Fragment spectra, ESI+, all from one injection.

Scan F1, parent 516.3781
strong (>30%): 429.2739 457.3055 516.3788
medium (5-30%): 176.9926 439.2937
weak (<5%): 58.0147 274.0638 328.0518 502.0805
No annotation. Observed at 435 s.

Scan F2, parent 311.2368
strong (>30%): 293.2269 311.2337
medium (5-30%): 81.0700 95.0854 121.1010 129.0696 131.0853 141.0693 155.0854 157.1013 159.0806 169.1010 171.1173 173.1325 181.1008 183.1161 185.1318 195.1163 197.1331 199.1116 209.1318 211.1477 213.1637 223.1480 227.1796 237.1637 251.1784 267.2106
Not annotated. Observed at 437 s.

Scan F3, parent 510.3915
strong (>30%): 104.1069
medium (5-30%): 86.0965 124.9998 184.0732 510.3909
C26H56NO6P, seen as [M+H]+: LPC O-18:0. Observed at 438 s.
Annotated peaks: 510.3909: C26H57NO6P+ (precursor); 184.0732: C5H15NO4P+; 124.9998: C2H6O4P+; 104.1069: C5H14NO+; 86.0965: C5H12N+

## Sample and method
Source given for the study: environmental samples
Mass spectrometer: Q Exactive
Preparation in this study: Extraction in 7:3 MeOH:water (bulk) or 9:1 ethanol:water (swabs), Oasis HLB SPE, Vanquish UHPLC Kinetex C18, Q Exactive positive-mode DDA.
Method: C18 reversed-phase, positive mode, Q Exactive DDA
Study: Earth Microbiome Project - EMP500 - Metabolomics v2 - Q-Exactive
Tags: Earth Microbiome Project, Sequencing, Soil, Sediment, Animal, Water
